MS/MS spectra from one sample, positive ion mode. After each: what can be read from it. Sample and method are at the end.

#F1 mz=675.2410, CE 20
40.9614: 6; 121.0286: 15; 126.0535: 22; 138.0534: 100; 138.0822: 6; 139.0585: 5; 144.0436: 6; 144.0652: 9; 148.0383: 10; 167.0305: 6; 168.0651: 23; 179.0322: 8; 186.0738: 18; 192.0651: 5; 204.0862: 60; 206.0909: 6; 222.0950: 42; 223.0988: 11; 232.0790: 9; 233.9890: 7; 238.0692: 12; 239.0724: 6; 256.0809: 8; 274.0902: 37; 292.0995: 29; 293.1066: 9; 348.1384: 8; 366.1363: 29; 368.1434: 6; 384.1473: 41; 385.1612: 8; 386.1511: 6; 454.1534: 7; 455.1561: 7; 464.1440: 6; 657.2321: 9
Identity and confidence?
3'-SLN, CC(=O)NC1C(O)OC(CO)C(OC2OC(CO)C(O)C(OC3(C(=O)O)CC(O)C(NC(C)=O)C(C(O)C(O)CO)O3)C2O)C1O or a close isomer (C25H42N2O19, [M+H]+). Confidence 0.95. Elutes at 1.6 min.
Annotated peaks: 657.2321 C25H41N2O18+ (H2O lost) | 455.1561 C14H31O16+ | 454.1534 C17H28NO13+ | 385.1612 C22H25O6+ | 384.1473 C14H26NO11+ | 366.1363 C14H24NO10+ | 274.0902 C11H16NO7+ | 238.0692 C11H12NO5+ | 232.0790 C9H14NO6+ | 222.0950 C8H16NO6+ | 192.0651 C10H10NO3+ | 186.0738 C8H12NO4+ | 179.0322 C9H7O4+ | 168.0651 C8H10NO3+ | 148.0383 C8H6NO2+ | 144.0652 C6H10NO3+ | 144.0436 C9H6NO+ | 138.0534 C7H8NO2+ | 126.0535 C6H8NO2+

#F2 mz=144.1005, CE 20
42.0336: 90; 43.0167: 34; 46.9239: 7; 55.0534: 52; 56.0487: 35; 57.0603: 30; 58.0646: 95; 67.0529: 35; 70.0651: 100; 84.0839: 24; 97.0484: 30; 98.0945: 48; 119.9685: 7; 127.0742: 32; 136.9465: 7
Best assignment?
The ion is C7H14NO2+. Confidence 1.00. Elutes at 1.6 min.
Annotated peaks: 127.0742 C7H11O2+ (NH3 lost) | 70.0651 C4H8N+ (C3H6O2 lost) | 67.0529 C5H7+ (C2H7NO2 lost) | 58.0646 C3H8N+ (C4H6O2 lost) | 56.0487 C3H6N+ (C4H8O2 lost) | 55.0534 C4H7+ (C3H7NO2 lost) | 43.0167 C2H3O+ | 42.0336 C2H4N+

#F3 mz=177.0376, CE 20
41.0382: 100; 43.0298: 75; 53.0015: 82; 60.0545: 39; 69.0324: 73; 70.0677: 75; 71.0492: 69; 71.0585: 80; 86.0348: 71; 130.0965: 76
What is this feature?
The ion is C6H9O6+. Confidence 0.99. Elutes at 1.6 min.
Annotated peaks: 71.0492 C4H7O+ | 69.0324 C4H5O+ | 53.0015 C3HO+ | 41.0382 C3H5+

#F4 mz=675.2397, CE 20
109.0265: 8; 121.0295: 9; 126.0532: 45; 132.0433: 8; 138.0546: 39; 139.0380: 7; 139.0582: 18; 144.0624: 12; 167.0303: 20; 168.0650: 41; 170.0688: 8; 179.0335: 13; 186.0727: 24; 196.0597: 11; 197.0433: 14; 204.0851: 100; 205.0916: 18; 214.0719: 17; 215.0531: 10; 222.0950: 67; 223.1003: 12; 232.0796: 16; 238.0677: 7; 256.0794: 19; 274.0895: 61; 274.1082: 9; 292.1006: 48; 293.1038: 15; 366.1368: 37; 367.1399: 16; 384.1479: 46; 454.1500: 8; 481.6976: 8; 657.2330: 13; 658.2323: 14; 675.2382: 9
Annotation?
3'-SLN, CC(=O)NC1C(O)OC(CO)C(OC2OC(CO)C(O)C(OC3(C(=O)O)CC(O)C(NC(C)=O)C(C(O)C(O)CO)O3)C2O)C1O or a close isomer (C25H42N2O19, [M+H]+). Confidence 0.95. Elutes at 1.6 min.
Annotated peaks: 675.2382 C25H43N2O19+ (precursor) | 384.1479 C14H26NO11+ | 366.1368 C14H24NO10+ | 292.1006 C11H18NO8+ | 274.0895 C11H16NO7+ | 256.0794 C11H14NO6+ | 232.0796 C9H14NO6+ | 222.0950 C8H16NO6+ | 215.0531 C9H11O6+ | 214.0719 C12H10N2O2+• | 204.0851 C8H14NO5+ | 197.0433 C9H9O5+ | 196.0597 C9H10NO4+ | 179.0335 C9H7O4+ | 168.0650 C8H10NO3+ | 139.0380 C7H7O3+ | 138.0546 C7H8NO2+ | 132.0433 C8H6NO+ | 126.0532 C6H8NO2+

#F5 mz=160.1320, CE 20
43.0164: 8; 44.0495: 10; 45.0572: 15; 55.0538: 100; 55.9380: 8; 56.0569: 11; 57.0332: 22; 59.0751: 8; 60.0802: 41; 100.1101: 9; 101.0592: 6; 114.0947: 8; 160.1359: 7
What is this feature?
The ion is C8H18NO2+. Confidence 1.00. Elutes at 1.6 min.
Annotated peaks: 101.0592 C5H9O2+ (C3H9N lost) | 60.0802 C3H10N+ | 57.0332 C3H5O+ | 55.0538 C4H7+ | 44.0495 C2H6N+

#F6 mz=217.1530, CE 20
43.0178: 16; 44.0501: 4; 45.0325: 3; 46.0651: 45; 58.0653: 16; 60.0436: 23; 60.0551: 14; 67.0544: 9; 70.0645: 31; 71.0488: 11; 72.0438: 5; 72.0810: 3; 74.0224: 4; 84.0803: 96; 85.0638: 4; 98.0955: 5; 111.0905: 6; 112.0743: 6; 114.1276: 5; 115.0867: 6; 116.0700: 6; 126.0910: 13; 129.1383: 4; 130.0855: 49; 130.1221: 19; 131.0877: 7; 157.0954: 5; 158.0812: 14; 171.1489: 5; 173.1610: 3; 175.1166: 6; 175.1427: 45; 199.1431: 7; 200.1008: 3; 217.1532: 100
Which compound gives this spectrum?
The ion is C10H21N2O3+. Confidence 1.00. Elutes at 1.6 min.
Annotated peaks: 217.1532 C10H21N2O3+ (precursor) | 199.1431 C10H19N2O2+ (H2O lost) | 175.1427 C8H19N2O2+ (C2H2O lost) | 171.1489 C9H19N2O+ (CH2O2 lost) | 157.0954 C7H13N2O2+ (C3H8O lost) | 130.1221 C7H16NO+ (C3H5NO2 lost) | 130.0855 C6H12NO2+ (C4H9NO lost) | 129.1383 C7H17N2+ (C3H4O3 lost) | 126.0910 C7H12NO+ (C3H9NO2 lost) | 116.0700 C5H10NO2+ | 115.0867 C5H11N2O+ | 114.1276 C7H16N+ | 112.0743 C6H10NO+ | 111.0905 C6H11N2+ | 98.0955 C6H12N+ | 84.0803 C5H10N+ | 72.0438 C3H6NO+ | 71.0488 C4H7O+ | 70.0645 C4H8N+ | 67.0544 C5H7+ | 60.0436 C2H6NO+ | 58.0653 C3H8N+ | 46.0651 C2H8N+ | 44.0501 C2H6N+ | 43.0178 C2H3O+

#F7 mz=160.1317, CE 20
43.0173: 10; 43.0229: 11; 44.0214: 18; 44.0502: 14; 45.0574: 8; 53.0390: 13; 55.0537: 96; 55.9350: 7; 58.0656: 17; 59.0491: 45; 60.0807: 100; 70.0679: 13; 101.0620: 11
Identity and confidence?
The ion is C8H18NO2+. Confidence 1.00. Elutes at 1.7 min.
Annotated peaks: 60.0807 C3H10N+ | 59.0491 C3H7O+ | 58.0656 C3H8N+ | 55.0537 C4H7+ | 53.0390 C4H5+ | 43.0173 C2H3O+

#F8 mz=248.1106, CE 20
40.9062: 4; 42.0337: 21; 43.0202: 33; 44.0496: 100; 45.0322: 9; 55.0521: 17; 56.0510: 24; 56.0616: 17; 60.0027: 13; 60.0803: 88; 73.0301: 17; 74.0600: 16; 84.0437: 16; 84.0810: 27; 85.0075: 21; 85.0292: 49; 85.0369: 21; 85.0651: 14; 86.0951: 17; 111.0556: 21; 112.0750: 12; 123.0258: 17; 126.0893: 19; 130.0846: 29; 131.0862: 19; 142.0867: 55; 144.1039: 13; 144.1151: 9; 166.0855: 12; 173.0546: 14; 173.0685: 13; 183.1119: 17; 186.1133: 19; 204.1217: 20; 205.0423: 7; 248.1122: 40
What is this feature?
Level 3: CAR 3:1;O2 | C10H17NO6 | [M+H]+. Elutes at 1.7 min.
Annotated peaks: 248.1122 C10H18NO6+ (precursor) | 204.1217 C9H18NO4+ (CO2 lost) | 166.0855 C9H12NO2+ (CH6O4 lost) | 130.0846 C6H12NO2+ | 112.0750 C6H10NO+ | 86.0951 C5H12N+ | 85.0651 C5H9O+ | 84.0810 C5H10N+ | 84.0437 C4H6NO+ | 74.0600 C3H8NO+ | 60.0803 C3H10N+ | 45.0322 C2H5O+ | 44.0496 C2H6N+ | 42.0337 C2H4N+

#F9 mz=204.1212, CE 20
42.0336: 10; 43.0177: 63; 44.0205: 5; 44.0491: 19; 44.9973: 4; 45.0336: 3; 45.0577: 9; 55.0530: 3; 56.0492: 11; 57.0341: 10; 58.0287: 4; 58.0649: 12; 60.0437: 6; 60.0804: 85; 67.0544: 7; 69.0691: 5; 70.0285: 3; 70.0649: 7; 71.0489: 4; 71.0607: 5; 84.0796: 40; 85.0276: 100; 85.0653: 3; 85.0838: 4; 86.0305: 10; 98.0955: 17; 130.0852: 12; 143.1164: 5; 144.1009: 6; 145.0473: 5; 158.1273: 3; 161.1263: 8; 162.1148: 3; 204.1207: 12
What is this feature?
Tentative: Acetylcarnitine (C9H17NO4, [M+H]+), CC(=O)OC(CC(=O)[O-])C[N+](C)(C)C, or a close isomer. Shorthand CAR 2:0. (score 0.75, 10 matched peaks) Possibly an in-source product of F8. Elutes at 1.7 min.
Annotated peaks: 204.1207 C9H18NO4+ (precursor) | 85.0276 C4H5O2+ | 84.0796 C5H10N+ | 60.0804 C3H10N+ | 58.0649 C3H8N+ | 57.0341 C3H5O+ | 44.9973 CHO2+ | 44.0491 C2H6N+ | 43.0177 C2H3O+ | 42.0336 C2H4N+

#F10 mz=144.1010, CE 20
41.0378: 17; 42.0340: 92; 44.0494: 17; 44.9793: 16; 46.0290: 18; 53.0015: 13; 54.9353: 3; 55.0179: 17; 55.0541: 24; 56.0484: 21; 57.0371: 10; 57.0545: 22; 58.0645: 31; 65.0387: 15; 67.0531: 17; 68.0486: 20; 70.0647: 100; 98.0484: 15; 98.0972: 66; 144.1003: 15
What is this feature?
The ion is C7H14NO2+. Confidence 0.96. Elutes at 1.7 min.
Annotated peaks: 144.1003 C7H14NO2+ (precursor) | 70.0647 C4H8N+ (C3H6O2 lost) | 68.0486 C4H6N+ (C3H8O2 lost) | 67.0531 C5H7+ (C2H7NO2 lost) | 65.0387 C5H5+ (C2H9NO2 lost) | 58.0645 C3H8N+ (C4H6O2 lost) | 56.0484 C3H6N+ (C4H8O2 lost) | 55.0541 C4H7+ (C3H7NO2 lost) | 55.0179 C3H3O+ (C4H11NO lost) | 53.0015 C3HO+ (C4H13NO lost) | 46.0290 CH4NO+ (C6H10O lost) | 44.0494 C2H6N+ | 42.0340 C2H4N+ | 41.0378 C3H5+

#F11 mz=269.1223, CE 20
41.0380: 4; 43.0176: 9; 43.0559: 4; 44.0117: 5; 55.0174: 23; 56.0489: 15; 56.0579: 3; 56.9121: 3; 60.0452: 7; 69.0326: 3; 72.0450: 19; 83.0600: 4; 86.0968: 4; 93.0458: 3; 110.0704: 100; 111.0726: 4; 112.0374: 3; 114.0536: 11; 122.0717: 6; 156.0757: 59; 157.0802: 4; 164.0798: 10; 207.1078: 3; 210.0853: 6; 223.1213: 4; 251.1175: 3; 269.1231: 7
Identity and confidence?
Tentative: N-Acetyl-L-carnosine (C11H16N4O4, [M+H]+), c1nc[nH]c1CC(NC(=O)CCNC(C)=O)C(=O)O, or a close isomer. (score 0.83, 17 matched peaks). Elutes at 1.7 min.
Annotated peaks: 269.1231 C11H17N4O4+ (precursor) | 210.0853 C9H12N3O3+ (C2H5NO lost) | 164.0798 C8H10N3O+ | 156.0757 C6H10N3O2+ | 114.0536 C5H8NO2+ | 110.0704 C5H8N3+ | 83.0600 C4H7N2+ | 56.0489 C3H6N+ | 55.0174 C3H3O+ | 43.0176 C2H3O+

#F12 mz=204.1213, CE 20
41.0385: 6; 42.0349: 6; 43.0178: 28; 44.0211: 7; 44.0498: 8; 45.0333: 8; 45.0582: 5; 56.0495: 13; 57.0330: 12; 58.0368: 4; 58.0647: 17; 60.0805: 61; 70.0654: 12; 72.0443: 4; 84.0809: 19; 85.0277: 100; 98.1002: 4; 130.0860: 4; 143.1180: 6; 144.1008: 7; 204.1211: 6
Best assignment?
Tentative: Acetylcarnitine (C9H17NO4, [M+H]+), C[N+](C)(C)CC(CC(=O)[O-])OC(C)=O, or a close isomer. Shorthand CAR 2:0. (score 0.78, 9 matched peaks) Possibly an in-source product of F8. Elutes at 1.7 min.
Annotated peaks: 204.1211 C9H18NO4+ (precursor) | 85.0277 C4H5O2+ | 84.0809 C5H10N+ | 60.0805 C3H10N+ | 58.0647 C3H8N+ | 57.0330 C3H5O+ | 44.0498 C2H6N+ | 43.0178 C2H3O+ | 41.0385 C3H5+

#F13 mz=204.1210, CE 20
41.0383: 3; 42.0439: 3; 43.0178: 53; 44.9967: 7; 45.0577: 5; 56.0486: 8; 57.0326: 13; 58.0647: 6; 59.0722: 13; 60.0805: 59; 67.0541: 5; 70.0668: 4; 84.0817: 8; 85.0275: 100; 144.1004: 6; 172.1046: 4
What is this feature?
C9H17NO4, [M+H]+: Acetylcarnitine or an isomer (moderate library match). CC(=O)OC(CC(=O)[O-])C[N+](C)(C)C Lipid shorthand: CAR 2:0. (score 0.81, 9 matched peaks) May be an in-source fragment of F8. Elutes at 1.7 min.
Annotated peaks: 85.0275 C4H5O2+ | 60.0805 C3H10N+ | 58.0647 C3H8N+ | 57.0326 C3H5O+ | 43.0178 C2H3O+ | 41.0383 C3H5+

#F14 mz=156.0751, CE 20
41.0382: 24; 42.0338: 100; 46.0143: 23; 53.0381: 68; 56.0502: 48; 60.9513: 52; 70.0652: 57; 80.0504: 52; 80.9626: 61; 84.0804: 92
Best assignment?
The ion is C6H10N3O2+. Confidence 1.00. Elutes at 1.7 min.
Annotated peaks: 84.0804 C5H10N+ (CN2O2 lost) | 70.0652 C4H8N+ (C2H2N2O2 lost) | 53.0381 C4H5+ | 42.0338 C2H4N+ | 41.0382 C3H5+

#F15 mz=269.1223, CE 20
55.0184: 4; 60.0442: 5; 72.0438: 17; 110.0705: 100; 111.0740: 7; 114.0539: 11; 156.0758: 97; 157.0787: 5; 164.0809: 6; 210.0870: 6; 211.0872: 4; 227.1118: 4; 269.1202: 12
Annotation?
C11H16N4O4, seen as [M+H]+. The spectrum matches N-Acetyl-L-carnosine, CC(=O)NCCC(=O)NC(Cc1cnc[nH]1)C(=O)O (MSI level 2). Elutes at 1.7 min.
Annotated peaks: 269.1202 C11H17N4O4+ (precursor) | 227.1118 C9H15N4O3+ (C2H2O lost) | 164.0809 C8H10N3O+ | 156.0758 C6H10N3O2+ from *NC(Cc1cnc[nH]1)C(=O)O | 114.0539 C5H8NO2+ from *C(=O)CCNC(C)=O | 110.0705 C5H8N3+ histidine immonium | 72.0438 C3H6NO+ | 60.0442 C2H6NO+ | 55.0184 C3H3O+

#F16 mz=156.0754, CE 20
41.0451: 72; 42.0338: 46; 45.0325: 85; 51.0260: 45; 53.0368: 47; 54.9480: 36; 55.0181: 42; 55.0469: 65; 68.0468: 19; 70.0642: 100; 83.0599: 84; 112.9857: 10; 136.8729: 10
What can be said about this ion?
The ion is C6H10N3O2+. Confidence 0.91. Elutes at 1.7 min.
Annotated peaks: 83.0599 C4H7N2+ (C2H3NO2 lost) | 70.0642 C4H8N+ (C2H2N2O2 lost) | 55.0181 C3H3O+ | 45.0325 C2H5O+ | 42.0338 C2H4N+

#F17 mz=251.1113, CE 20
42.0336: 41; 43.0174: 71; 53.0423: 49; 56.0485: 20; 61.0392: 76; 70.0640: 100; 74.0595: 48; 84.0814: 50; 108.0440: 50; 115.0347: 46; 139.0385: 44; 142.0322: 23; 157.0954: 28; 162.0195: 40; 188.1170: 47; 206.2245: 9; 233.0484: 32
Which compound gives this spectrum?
The ion is C11H15N4O3+. Another ion of the same compound would help confirm this. Confidence 0.92. Elutes at 1.7 min.
Annotated peaks: 157.0954 C7H13N2O2+ (C4H2N2O lost) | 139.0385 C7H7O3+ | 108.0440 C6H6NO+ | 74.0595 C3H8NO+ | 70.0640 C4H8N+ | 56.0485 C3H6N+ | 43.0174 C2H3O+ | 42.0336 C2H4N+

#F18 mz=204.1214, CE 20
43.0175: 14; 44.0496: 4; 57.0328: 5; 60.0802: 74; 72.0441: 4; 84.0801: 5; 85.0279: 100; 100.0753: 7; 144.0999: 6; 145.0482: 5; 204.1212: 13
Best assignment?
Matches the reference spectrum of Acetylcarnitine. Formula C9H17NO4, ion [M+H]+, structure CC(=O)OC(CC(=O)[O-])C[N+](C)(C)C. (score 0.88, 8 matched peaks). Elutes at 1.7 min.
Annotated peaks: 204.1212 C9H18NO4+ (precursor) | 145.0482 C6H9O4+ (C3H9N lost) | 85.0279 C4H5O2+ acylcarnitine marker | 84.0801 C5H10N+ | 60.0802 C3H10N+ protonated trimethylamine | 57.0328 C3H5O+ | 44.0496 C2H6N+ | 43.0175 C2H3O+

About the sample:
Species: Homo sapiens
MS platform: Bruker TIMS tof MS
Run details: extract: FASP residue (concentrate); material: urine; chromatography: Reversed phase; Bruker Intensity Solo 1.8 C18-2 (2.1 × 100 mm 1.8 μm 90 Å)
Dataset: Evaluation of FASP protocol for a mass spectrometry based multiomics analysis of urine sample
